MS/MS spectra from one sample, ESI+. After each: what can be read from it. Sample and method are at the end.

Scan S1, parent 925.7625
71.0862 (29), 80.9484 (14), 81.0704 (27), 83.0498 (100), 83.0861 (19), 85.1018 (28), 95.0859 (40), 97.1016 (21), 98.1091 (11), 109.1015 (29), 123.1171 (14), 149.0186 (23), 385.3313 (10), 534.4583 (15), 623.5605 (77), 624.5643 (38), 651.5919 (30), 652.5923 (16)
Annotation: Tentative composition C57H106KO6+. It comes off at 12.0 min.
Annotated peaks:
m/z 651.5919 C41H79O5+
m/z 623.5605 C39H75O5+
m/z 534.4583 C36H63K+•
m/z 385.3313 C23H45O4+
m/z 109.1015 C8H13+
m/z 97.1016 C7H13+
m/z 95.0859 C7H11+
m/z 85.1018 C6H13+
m/z 83.0861 C6H11+
m/z 83.0498 C5H7O+
m/z 81.0704 C6H9+
m/z 71.0862 C5H11+

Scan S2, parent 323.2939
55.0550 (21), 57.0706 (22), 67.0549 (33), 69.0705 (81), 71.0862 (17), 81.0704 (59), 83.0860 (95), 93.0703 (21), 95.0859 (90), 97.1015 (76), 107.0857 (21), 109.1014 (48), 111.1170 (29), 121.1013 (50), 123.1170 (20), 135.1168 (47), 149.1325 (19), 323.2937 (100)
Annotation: The ion is C21H39O2+. Possibly formed in the source. It comes off at 9.5 min.
Annotated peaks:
m/z 323.2937 C21H39O2+ precursor
m/z 149.1325 C11H17+
m/z 135.1168 C10H15+
m/z 121.1013 C9H13+
m/z 111.1170 C8H15+
m/z 109.1014 C8H13+
m/z 107.0857 C8H11+
m/z 97.1015 C7H13+
m/z 95.0859 C7H11+
m/z 93.0703 C7H9+
m/z 83.0860 C6H11+
m/z 81.0704 C6H9+
m/z 71.0862 C5H11+
m/z 69.0705 C5H9+
m/z 67.0549 C5H7+
m/z 57.0706 C4H9+
m/z 55.0550 C4H7+

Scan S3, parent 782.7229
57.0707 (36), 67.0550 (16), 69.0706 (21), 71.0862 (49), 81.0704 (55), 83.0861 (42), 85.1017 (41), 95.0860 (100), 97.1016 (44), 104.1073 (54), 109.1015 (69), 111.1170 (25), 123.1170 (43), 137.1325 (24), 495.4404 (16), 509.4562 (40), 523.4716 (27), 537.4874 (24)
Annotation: The ion is C48H96NO6+. Class: Glycerolipids. It comes off at 10.8 min.
Annotated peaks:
m/z 537.4874 C34H65O4+
m/z 523.4716 C33H63O4+
m/z 509.4562 C32H61O4+
m/z 495.4404 C31H59O4+
m/z 137.1325 C10H17+
m/z 111.1170 C8H15+
m/z 109.1015 C8H13+
m/z 97.1016 C7H13+
m/z 95.0860 C7H11+
m/z 85.1017 C6H13+
m/z 83.0861 C6H11+
m/z 81.0704 C6H9+
m/z 71.0862 C5H11+
m/z 69.0706 C5H9+
m/z 67.0550 C5H7+
m/z 57.0707 C4H9+

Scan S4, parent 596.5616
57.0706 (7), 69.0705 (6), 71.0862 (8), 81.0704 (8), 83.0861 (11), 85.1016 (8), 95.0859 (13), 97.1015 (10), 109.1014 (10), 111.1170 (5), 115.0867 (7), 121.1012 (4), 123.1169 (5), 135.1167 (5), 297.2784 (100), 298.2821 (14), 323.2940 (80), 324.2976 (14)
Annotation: Likely formula C37H70O4 ([M+NH4]+, ion C37H74NO4+). It comes off at 9.5 min.
Annotated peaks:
m/z 323.2940 C21H39O2+
m/z 297.2784 C19H37O2+
m/z 135.1167 C10H15+
m/z 121.1012 C9H13+
m/z 111.1170 C8H15+
m/z 109.1014 C8H13+
m/z 97.1015 C7H13+
m/z 95.0859 C7H11+
m/z 85.1016 C6H13+
m/z 83.0861 C6H11+
m/z 81.0704 C6H9+
m/z 71.0862 C5H11+
m/z 69.0705 C5H9+
m/z 57.0706 C4H9+
Candidates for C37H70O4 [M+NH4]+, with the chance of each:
[(2S)-2-hexadecanoyloxypropyl] (E)-octadec-9-enoate, CCCCCCCCC=CCCCCCCCC(=O)OCC(C)OC(=O)CCCCCCCCCCCCCCC 8%
1-hexadecanoyloxypropan-2-yl (Z)-octadec-9-enoate, CCCCCCCCC=CCCCCCCCC(=O)OC(C)COC(=O)CCCCCCCCCCCCCCC 8%
something else 84%

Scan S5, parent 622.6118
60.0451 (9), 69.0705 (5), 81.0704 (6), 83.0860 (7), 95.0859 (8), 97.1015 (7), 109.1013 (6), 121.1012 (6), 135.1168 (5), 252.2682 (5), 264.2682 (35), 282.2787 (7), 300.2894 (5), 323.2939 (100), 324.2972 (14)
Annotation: Level 3: Cer 18:1;O2/22:0 | C40H79NO3 | [M+H]+. Double-bond positions are not determined. It comes off at 9.4 min.
Annotated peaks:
m/z 323.2939 C21H39O2+
m/z 300.2894 C18H38NO2+
m/z 282.2787 C18H36NO+
m/z 264.2682 C18H34N+
m/z 252.2682 C17H34N+
m/z 135.1168 C10H15+
m/z 121.1012 C9H13+
m/z 109.1013 C8H13+
m/z 97.1015 C7H13+
m/z 95.0859 C7H11+
m/z 83.0860 C6H11+
m/z 81.0704 C6H9+
m/z 69.0705 C5H9+
m/z 60.0451 C2H6NO+

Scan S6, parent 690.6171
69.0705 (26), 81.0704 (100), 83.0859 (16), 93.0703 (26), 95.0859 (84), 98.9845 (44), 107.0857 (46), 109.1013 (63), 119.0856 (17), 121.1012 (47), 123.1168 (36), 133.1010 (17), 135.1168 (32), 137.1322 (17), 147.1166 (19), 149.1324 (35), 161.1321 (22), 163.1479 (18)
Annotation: Level 4: C47H76O2 | [M+NH4]+. It comes off at 9.7 min.
Annotated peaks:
m/z 163.1479 C12H19+
m/z 161.1321 C12H17+
m/z 149.1324 C11H17+
m/z 147.1166 C11H15+
m/z 137.1322 C10H17+
m/z 135.1168 C10H15+
m/z 133.1010 C10H13+
m/z 121.1012 C9H13+
m/z 119.0856 C9H11+
m/z 109.1013 C8H13+
m/z 107.0857 C8H11+
m/z 95.0859 C7H11+
m/z 93.0703 C7H9+
m/z 83.0859 C6H11+
m/z 81.0704 C6H9+
m/z 69.0705 C5H9+

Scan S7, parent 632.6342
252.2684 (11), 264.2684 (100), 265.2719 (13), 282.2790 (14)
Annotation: Lipid: Cer 18:1;O2/24:0 (C42H83NO3, [M+H-H2O]+). Double-bond positions are not determined. It comes off at 9.8 min.
Annotated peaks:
m/z 282.2790 C18H36NO+
m/z 264.2684 C18H34N+
m/z 252.2684 C17H34N+

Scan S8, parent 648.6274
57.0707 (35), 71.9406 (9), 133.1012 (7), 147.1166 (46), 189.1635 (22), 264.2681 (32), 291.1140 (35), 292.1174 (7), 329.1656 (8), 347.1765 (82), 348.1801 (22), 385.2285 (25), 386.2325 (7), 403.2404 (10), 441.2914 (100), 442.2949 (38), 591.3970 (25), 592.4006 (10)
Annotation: Level 3: Cer 18:1;O2/24:1 | C42H81NO3 | [M+H]+. It comes off at 9.4 min.
Annotated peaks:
m/z 264.2681 C18H34N+
m/z 189.1635 C14H21+
m/z 147.1166 C11H15+
m/z 133.1012 C10H13+
m/z 57.0707 C4H9+

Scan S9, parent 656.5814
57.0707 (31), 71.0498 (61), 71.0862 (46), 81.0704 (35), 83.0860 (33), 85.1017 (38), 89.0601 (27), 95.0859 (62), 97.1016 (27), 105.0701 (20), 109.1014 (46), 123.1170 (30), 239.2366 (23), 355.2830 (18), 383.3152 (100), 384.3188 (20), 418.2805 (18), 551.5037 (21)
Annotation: Likely formula C39H74O6 ([M+NH4]+, ion C39H78NO6+). Class: Glycerolipids. It comes off at 9.4 min.
Annotated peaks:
m/z 551.5037 C35H67O4+
m/z 383.3152 C23H43O4+
m/z 239.2366 C16H31O+
m/z 109.1014 C8H13+
m/z 105.0701 C8H9+
m/z 97.1016 C7H13+
m/z 95.0859 C7H11+
m/z 85.1017 C6H13+
m/z 83.0860 C6H11+
m/z 81.0704 C6H9+
m/z 71.0862 C5H11+
m/z 71.0498 C4H7O+
m/z 57.0707 C4H9+

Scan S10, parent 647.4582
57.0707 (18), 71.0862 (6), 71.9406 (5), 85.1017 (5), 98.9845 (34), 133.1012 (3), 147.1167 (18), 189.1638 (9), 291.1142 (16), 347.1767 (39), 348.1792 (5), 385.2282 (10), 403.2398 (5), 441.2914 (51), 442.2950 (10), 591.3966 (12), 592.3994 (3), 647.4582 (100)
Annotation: Likely formula C42H63O3P ([M+H]+, ion C42H64O3P+). Class: Benzene and substituted derivatives. It comes off at 9.8 min.
Annotated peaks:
m/z 647.4582 C42H64O3P+ precursor
m/z 591.3966 C38H56O3P+ (C4H8 lost)
m/z 403.2398 C24H36O3P+
m/z 347.1767 C20H28O3P+
m/z 291.1142 C16H20O3P+
m/z 189.1638 C14H21+
m/z 147.1167 C11H15+
m/z 133.1012 C10H13+
m/z 85.1017 C6H13+
m/z 71.0862 C5H11+
m/z 57.0707 C4H9+
Candidates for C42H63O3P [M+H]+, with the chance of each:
Irgafos 168, CC(C)(C)c1ccc(OP(Oc2ccc(C(C)(C)C)cc2C(C)(C)C)Oc2ccc(C(C)(C)C)cc2C(C)(C)C)c(C(C)(C)C)c1 30%
tris(3,5-ditert-butylphenyl) phosphite, CC(C)(C)c1cc(OP(Oc2cc(C(C)(C)C)cc(C(C)(C)C)c2)Oc2cc(C(C)(C)C)cc(C(C)(C)C)c2)cc(C(C)(C)C)c1 15%
tris(2,5-ditert-butylphenyl) phosphite, CC(C)(C)c1ccc(C(C)(C)C)c(OP(Oc2cc(C(C)(C)C)ccc2C(C)(C)C)Oc2cc(C(C)(C)C)ccc2C(C)(C)C)c1 3%
something else 52%

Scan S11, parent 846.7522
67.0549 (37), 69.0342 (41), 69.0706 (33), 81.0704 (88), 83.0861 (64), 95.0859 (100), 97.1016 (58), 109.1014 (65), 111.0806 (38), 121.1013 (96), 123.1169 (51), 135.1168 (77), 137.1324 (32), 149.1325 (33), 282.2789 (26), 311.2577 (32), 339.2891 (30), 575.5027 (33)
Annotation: The ion is C53H100NO6+. Class: Glycerolipids. It comes off at 10.9 min.
Annotated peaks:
m/z 575.5027 C37H67O4+
m/z 339.2891 C21H39O3+
m/z 311.2577 C19H35O3+
m/z 282.2789 C18H36NO+
m/z 149.1325 C11H17+
m/z 137.1324 C10H17+
m/z 135.1168 C10H15+
m/z 121.1013 C9H13+
m/z 111.0806 C7H11O+
m/z 109.1014 C8H13+
m/z 97.1016 C7H13+
m/z 95.0859 C7H11+
m/z 83.0861 C6H11+
m/z 81.0704 C6H9+
m/z 69.0706 C5H9+
m/z 69.0342 C4H5O+
m/z 67.0549 C5H7+

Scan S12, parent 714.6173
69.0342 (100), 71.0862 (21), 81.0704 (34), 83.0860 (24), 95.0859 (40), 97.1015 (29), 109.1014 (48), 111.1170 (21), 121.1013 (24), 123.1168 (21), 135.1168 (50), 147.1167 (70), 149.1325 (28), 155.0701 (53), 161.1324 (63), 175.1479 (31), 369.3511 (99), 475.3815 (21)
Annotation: The ion is C49H80NO2+. Class: Steroids and steroid derivatives. It comes off at 11.0 min.
Annotated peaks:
m/z 475.3815 C33H49NO+•
m/z 369.3511 C27H45+
m/z 175.1479 C13H19+
m/z 161.1324 C12H17+
m/z 149.1325 C11H17+
m/z 147.1167 C11H15+
m/z 135.1168 C10H15+
m/z 121.1013 C9H13+
m/z 111.1170 C8H15+
m/z 109.1014 C8H13+
m/z 97.1015 C7H13+
m/z 95.0859 C7H11+
m/z 83.0860 C6H11+
m/z 81.0704 C6H9+
m/z 71.0862 C5H11+
m/z 69.0342 C4H5O+

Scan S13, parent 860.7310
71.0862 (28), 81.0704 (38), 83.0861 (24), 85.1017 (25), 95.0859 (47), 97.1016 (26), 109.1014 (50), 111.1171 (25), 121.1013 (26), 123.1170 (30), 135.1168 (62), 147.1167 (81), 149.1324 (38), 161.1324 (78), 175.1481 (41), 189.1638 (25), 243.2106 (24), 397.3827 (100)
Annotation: [M+NH4]+ of C53H94O7: CCCCCCCCCCCCCCCCCC(=O)OCC1OC(OC2CCC3(C)C(=CCC4C3CCC3(C)C(C(C)CCC(CC)C(C)C)CCC43)C2)C(O)C(O)C1O, or an isomer much like it. Class: Steroids and steroid derivatives. It comes off at 10.4 min.
Annotated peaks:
m/z 397.3827 C29H49+
m/z 243.2106 C18H27+
m/z 189.1638 C14H21+
m/z 175.1481 C13H19+
m/z 161.1324 C12H17+
m/z 149.1324 C11H17+
m/z 147.1167 C11H15+
m/z 135.1168 C10H15+
m/z 121.1013 C9H13+
m/z 111.1171 C8H15+
m/z 109.1014 C8H13+
m/z 97.1016 C7H13+
m/z 95.0859 C7H11+
m/z 85.1017 C6H13+
m/z 83.0861 C6H11+
m/z 81.0704 C6H9+
m/z 71.0862 C5H11+

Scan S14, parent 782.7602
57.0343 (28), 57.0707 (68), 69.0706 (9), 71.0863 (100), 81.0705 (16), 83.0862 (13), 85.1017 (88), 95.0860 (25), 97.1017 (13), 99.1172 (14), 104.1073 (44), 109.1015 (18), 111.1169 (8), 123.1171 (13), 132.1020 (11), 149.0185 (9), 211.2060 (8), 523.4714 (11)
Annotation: The ion is C49H100NO5+. Class: Glycerolipids. It comes off at 11.9 min.
Annotated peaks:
m/z 211.2060 C14H27O+
m/z 111.1169 C8H15+
m/z 109.1015 C8H13+
m/z 99.1172 C7H15+
m/z 97.1017 C7H13+
m/z 95.0860 C7H11+
m/z 85.1017 C6H13+
m/z 83.0862 C6H11+
m/z 81.0705 C6H9+
m/z 71.0863 C5H11+
m/z 69.0706 C5H9+
m/z 57.0707 C4H9+
m/z 57.0343 C3H5O+

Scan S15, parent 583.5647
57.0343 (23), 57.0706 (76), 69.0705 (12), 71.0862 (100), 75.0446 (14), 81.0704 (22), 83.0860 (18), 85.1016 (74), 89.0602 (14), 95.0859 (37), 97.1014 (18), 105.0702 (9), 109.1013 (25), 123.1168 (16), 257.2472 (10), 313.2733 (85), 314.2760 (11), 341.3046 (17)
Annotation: The ion is C37H75O4+. Class: Glycerolipids. It comes off at 9.7 min.
Annotated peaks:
m/z 341.3046 C21H41O3+
m/z 313.2733 C19H37O3+
m/z 257.2472 C16H33O2+
m/z 109.1013 C8H13+
m/z 105.0702 C8H9+
m/z 97.1014 C7H13+
m/z 95.0859 C7H11+
m/z 85.1016 C6H13+
m/z 83.0860 C6H11+
m/z 81.0704 C6H9+
m/z 75.0446 C3H7O2+
m/z 71.0862 C5H11+
m/z 69.0705 C5H9+
m/z 57.0706 C4H9+
m/z 57.0343 C3H5O+

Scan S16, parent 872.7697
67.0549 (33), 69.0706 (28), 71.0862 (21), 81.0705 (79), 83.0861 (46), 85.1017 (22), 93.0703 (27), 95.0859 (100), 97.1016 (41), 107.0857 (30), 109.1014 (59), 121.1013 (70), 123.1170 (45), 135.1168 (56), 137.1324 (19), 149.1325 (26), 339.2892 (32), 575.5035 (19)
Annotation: Likely formula C55H98O6 ([M+NH4]+, ion C55H102NO6+). Class: Glycerolipids. It comes off at 11.0 min.
Annotated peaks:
m/z 575.5035 C37H67O4+
m/z 339.2892 C21H39O3+
m/z 149.1325 C11H17+
m/z 137.1324 C10H17+
m/z 135.1168 C10H15+
m/z 121.1013 C9H13+
m/z 109.1014 C8H13+
m/z 107.0857 C8H11+
m/z 97.1016 C7H13+
m/z 95.0859 C7H11+
m/z 93.0703 C7H9+
m/z 85.1017 C6H13+
m/z 83.0861 C6H11+
m/z 81.0705 C6H9+
m/z 71.0862 C5H11+
m/z 69.0706 C5H9+
m/z 67.0549 C5H7+

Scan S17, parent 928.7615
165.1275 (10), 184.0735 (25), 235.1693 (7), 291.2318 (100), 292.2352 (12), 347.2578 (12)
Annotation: No confident match or formula. It comes off at 10.2 min.

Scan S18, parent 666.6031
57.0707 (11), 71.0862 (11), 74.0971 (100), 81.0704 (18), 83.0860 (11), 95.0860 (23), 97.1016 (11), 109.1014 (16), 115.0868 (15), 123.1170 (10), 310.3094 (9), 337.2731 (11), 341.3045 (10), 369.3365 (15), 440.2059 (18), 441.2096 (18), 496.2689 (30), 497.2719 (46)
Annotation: The ion is C41H80NO5+. Class: Glycerolipids. It comes off at 9.2 min.
Annotated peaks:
m/z 369.3365 C23H45O3+
m/z 341.3045 C21H41O3+
m/z 337.2731 C21H37O3+
m/z 109.1014 C8H13+
m/z 97.1016 C7H13+
m/z 95.0860 C7H11+
m/z 83.0860 C6H11+
m/z 81.0704 C6H9+
m/z 71.0862 C5H11+
m/z 57.0707 C4H9+

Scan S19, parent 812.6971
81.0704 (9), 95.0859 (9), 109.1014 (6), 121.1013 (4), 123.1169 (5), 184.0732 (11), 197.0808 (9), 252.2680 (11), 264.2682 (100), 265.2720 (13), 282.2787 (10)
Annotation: [M+H]+ of HexCer 18:1;O2/24:0, C48H93NO8 (rule-based lipid annotation). Double-bond positions are not determined. It comes off at 9.5 min.
Annotated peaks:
m/z 282.2787 C18H36NO+
m/z 264.2682 C18H34N+
m/z 197.0808 C10H13O4+
m/z 121.1013 C9H13+
m/z 109.1014 C8H13+
m/z 95.0859 C7H11+
m/z 81.0704 C6H9+

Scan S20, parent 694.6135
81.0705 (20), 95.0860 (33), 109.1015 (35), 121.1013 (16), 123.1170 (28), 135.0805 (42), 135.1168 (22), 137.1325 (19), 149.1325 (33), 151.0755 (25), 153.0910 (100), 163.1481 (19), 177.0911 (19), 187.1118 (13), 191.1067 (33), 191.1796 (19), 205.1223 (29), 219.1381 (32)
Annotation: Likely formula C46H76O3 ([M+NH4]+, ion C46H80NO3+). Class: Prenol lipids. It comes off at 10.5 min.
Annotated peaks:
m/z 219.1381 C14H19O2+
m/z 205.1223 C13H17O2+
m/z 191.1796 C14H23+
m/z 191.1067 C12H15O2+
m/z 187.1118 C13H15O+
m/z 177.0911 C11H13O2+
m/z 163.1481 C12H19+
m/z 153.0910 C9H13O2+
m/z 151.0755 C9H11O2+
m/z 149.1325 C11H17+
m/z 137.1325 C10H17+
m/z 135.1168 C10H15+
m/z 135.0805 C9H11O+
m/z 121.1013 C9H13+
m/z 109.1015 C8H13+
m/z 95.0860 C7H11+
m/z 81.0705 C6H9+
Candidates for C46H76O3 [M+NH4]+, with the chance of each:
CCCCCCCCCCCCCCCCCC(=O)Oc1cc2c(c(C)c1C)OC(C)(CCC=C(C)CCC=C(C)CCC=C(C)C)CC2 (in silico) 11%
something else 89%

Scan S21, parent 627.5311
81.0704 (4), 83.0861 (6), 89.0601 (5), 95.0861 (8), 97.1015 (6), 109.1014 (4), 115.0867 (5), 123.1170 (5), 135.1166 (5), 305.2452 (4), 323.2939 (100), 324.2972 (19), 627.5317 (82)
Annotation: Likely formula C39H72O4 ([M+Na]+, ion C39H72NaO4+). Class: Fatty Acyls. It comes off at 9.4 min.
Annotated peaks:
m/z 627.5317 C39H72NaO4+ precursor
m/z 305.2452 C18H34NaO2+
m/z 135.1166 C10H15+
m/z 109.1014 C8H13+
m/z 97.1015 C7H13+
m/z 95.0861 C7H11+
m/z 83.0861 C6H11+
m/z 81.0704 C6H9+
Candidates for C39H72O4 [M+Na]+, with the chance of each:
2-[(Z)-octadec-9-enoyl]oxypropyl (Z)-octadec-9-enoate, CCCCCCCCC=CCCCCCCCC(=O)OCC(C)OC(=O)CCCCCCCC=CCCCCCCCC 30%
3-[(Z)-octadec-9-enoyl]oxypropyl (Z)-octadec-9-enoate, CCCCCCCCC=CCCCCCCCC(=O)OCCCOC(=O)CCCCCCCC=CCCCCCCCC 19%
something else 51%

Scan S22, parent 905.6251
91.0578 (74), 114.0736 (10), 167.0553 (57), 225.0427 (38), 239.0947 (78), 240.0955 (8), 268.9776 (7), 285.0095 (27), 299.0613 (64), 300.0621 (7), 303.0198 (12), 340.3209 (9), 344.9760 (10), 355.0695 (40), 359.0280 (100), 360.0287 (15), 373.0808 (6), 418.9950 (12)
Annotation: Not annotated. It comes off at 9.4 min.

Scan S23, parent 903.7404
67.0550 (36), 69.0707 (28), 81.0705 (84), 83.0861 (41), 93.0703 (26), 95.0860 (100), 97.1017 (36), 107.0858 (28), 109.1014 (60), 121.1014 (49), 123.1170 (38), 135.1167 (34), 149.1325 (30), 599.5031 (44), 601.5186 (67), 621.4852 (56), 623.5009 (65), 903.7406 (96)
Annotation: Likely formula C57H100O6 ([M+Na]+, ion C57H100NaO6+). Class: Glycerolipids. It comes off at 10.7 min.
Annotated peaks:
m/z 903.7406 C57H100NaO6+ precursor
m/z 623.5009 C39H68NaO4+
m/z 621.4852 C39H66NaO4+
m/z 149.1325 C11H17+
m/z 135.1167 C10H15+
m/z 121.1014 C9H13+
m/z 109.1014 C8H13+
m/z 107.0858 C8H11+
m/z 97.1017 C7H13+
m/z 95.0860 C7H11+
m/z 93.0703 C7H9+
m/z 83.0861 C6H11+
m/z 81.0705 C6H9+
m/z 69.0707 C5H9+
m/z 67.0550 C5H7+

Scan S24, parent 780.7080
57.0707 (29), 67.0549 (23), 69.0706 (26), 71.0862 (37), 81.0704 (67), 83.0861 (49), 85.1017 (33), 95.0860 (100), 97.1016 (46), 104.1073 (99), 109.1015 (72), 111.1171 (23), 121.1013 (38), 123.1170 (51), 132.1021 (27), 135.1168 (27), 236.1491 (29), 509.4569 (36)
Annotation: The ion is C48H94NO6+. Class: Glycerolipids. It comes off at 10.5 min.
Annotated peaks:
m/z 509.4569 C32H61O4+
m/z 236.1491 C10H22NO5+
m/z 135.1168 C10H15+
m/z 121.1013 C9H13+
m/z 111.1171 C8H15+
m/z 109.1015 C8H13+
m/z 97.1016 C7H13+
m/z 95.0860 C7H11+
m/z 85.1017 C6H13+
m/z 83.0861 C6H11+
m/z 81.0704 C6H9+
m/z 71.0862 C5H11+
m/z 69.0706 C5H9+
m/z 67.0549 C5H7+
m/z 57.0707 C4H9+

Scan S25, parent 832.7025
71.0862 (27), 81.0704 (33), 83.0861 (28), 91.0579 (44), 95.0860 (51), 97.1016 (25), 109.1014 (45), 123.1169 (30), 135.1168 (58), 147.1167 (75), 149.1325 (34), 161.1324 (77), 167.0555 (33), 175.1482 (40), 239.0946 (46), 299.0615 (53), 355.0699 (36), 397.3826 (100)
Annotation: The ion is C51H94NO7+. Class: Steroids and steroid derivatives. It comes off at 10.0 min.
Annotated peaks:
m/z 397.3826 C29H49+
m/z 239.0946 C15H13NO2+•
m/z 175.1482 C13H19+
m/z 167.0555 C5H11O6+
m/z 161.1324 C12H17+
m/z 149.1325 C11H17+
m/z 147.1167 C11H15+
m/z 135.1168 C10H15+
m/z 109.1014 C8H13+
m/z 97.1016 C7H13+
m/z 95.0860 C7H11+
m/z 83.0861 C6H11+
m/z 81.0704 C6H9+
m/z 71.0862 C5H11+

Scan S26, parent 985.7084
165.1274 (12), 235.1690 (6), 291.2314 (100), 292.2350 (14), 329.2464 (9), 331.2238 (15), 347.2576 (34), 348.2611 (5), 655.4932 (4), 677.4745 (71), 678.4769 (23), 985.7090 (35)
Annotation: No confident match or formula. It comes off at 9.7 min.

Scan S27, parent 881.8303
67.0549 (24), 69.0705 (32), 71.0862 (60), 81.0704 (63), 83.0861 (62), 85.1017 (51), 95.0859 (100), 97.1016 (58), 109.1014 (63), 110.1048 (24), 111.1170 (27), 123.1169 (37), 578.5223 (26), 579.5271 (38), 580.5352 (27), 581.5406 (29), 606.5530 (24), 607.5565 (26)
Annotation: The ion is C54H109N2O6+. Another ion of the same compound would help confirm this. It comes off at 12.1 min.
Annotated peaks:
m/z 111.1170 C8H15+
m/z 109.1014 C8H13+
m/z 97.1016 C7H13+
m/z 95.0859 C7H11+
m/z 85.1017 C6H13+
m/z 83.0861 C6H11+
m/z 81.0704 C6H9+
m/z 71.0862 C5H11+
m/z 69.0705 C5H9+
m/z 67.0549 C5H7+

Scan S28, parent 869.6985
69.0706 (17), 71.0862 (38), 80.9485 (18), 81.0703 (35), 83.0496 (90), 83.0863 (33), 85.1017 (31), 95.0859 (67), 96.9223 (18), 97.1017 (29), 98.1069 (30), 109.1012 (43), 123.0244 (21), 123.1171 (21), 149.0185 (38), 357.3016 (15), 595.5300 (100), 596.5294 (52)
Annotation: Tentative composition C53H98KO6+. It comes off at 11.1 min.
Annotated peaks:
m/z 595.5300 C37H71O5+
m/z 357.3016 C21H41O4+
m/z 109.1012 C8H13+
m/z 97.1017 C7H13+
m/z 95.0859 C7H11+
m/z 85.1017 C6H13+
m/z 83.0863 C6H11+
m/z 83.0496 C5H7O+
m/z 81.0703 C6H9+
m/z 71.0862 C5H11+
m/z 69.0706 C5H9+

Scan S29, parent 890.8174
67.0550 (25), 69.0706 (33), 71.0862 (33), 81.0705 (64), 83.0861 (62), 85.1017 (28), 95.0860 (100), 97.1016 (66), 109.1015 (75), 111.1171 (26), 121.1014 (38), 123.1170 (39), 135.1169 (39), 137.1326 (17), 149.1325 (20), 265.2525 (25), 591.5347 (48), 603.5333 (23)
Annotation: Level 3: TG 53:2 | C56H104O6 | [M+NH4]+. It comes off at 11.7 min.
Annotated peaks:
m/z 591.5347 C38H71O4+
m/z 265.2525 C18H33O+
m/z 149.1325 C11H17+
m/z 137.1326 C10H17+
m/z 135.1169 C10H15+
m/z 121.1014 C9H13+
m/z 111.1171 C8H15+
m/z 109.1015 C8H13+
m/z 97.1016 C7H13+
m/z 95.0860 C7H11+
m/z 85.1017 C6H13+
m/z 83.0861 C6H11+
m/z 81.0705 C6H9+
m/z 71.0862 C5H11+
m/z 69.0706 C5H9+
m/z 67.0550 C5H7+

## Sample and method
Species: Mus musculus
Acquired on: Q Exactive Plus
Study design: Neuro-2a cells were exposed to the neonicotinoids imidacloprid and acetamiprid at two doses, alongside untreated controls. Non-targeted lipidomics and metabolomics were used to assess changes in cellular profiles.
This injection: treatment: acetamiprid; material: cells; strain: Neuro-2a
Project: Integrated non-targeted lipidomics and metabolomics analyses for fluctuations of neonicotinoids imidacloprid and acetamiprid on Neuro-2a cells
